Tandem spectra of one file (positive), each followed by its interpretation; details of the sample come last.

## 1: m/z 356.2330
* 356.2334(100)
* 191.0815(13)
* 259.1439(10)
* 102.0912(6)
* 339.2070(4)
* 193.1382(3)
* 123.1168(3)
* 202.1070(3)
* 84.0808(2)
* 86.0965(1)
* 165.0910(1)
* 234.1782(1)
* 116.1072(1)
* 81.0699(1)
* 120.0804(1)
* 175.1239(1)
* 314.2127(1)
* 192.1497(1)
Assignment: Fragment formulas: 339.2070 C21H27N2O2+, 259.1439 C15H19N2O2+, 191.0815 C10H11N2O2+, 102.0912 C5H12NO+. Tentative composition C21H30N3O2+. Estimated probability 0.75. Retention 232 s.

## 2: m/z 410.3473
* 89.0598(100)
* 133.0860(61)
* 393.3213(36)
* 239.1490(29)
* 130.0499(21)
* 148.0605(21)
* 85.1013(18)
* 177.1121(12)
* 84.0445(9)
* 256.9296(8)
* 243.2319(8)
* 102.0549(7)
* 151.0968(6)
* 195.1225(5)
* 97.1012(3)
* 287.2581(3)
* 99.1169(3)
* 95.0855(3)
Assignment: Assigned ions: 393.3213 C21H45O6+, 239.1490 C10H23O6+, 195.1225 C8H19O5+, 151.0968 C6H15O4+, 85.1013 C6H13+. Composition C21H48NO6+; not identified further. Class: Organooxygen compounds. Estimated probability 1.00. Retention 328 s.

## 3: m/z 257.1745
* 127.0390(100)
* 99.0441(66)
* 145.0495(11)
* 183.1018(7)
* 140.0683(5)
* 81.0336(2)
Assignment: Fragment formulas: 183.1018 C10H15O3+, 145.0495 C6H9O4+, 127.0390 C6H7O3+, 99.0441 C5H7O2+. C14H25O4+; most likely C14H24O4 as [M+H]+. No structure assigned. Estimated probability 0.98. Retention 328 s.

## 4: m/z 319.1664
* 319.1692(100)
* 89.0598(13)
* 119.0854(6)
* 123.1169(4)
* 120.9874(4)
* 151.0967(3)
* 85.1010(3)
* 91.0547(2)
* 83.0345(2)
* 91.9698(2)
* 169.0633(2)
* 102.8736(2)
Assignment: Composition C20H24NaO2+; not identified further. This ion alone may not settle the call. Estimated probability 0.91. Retention 335 s.

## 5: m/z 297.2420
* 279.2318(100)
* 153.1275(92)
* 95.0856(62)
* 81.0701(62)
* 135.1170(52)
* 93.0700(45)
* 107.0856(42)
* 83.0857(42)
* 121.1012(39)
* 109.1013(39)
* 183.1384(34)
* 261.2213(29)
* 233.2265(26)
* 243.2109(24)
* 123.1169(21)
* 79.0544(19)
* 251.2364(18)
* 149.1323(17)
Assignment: Fragments: 279.2318 C18H31O2+, 153.1275 C10H17O+, 135.1170 C10H15+, 95.0856 C7H11+, 93.0700 C7H9+, 81.0701 C6H9+. Level 3: C18H32O3 | [M+H]+ | FA 18:2;O or isomer. Class: fatty acid. Retention 335 s.

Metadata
Species: Homo sapiens
Instrument: Q Exactive
Preparation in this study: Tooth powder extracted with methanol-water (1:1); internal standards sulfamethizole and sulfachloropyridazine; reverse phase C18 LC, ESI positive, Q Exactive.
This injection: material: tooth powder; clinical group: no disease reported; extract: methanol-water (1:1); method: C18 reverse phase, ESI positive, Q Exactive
Study: phase2 1000 teeth
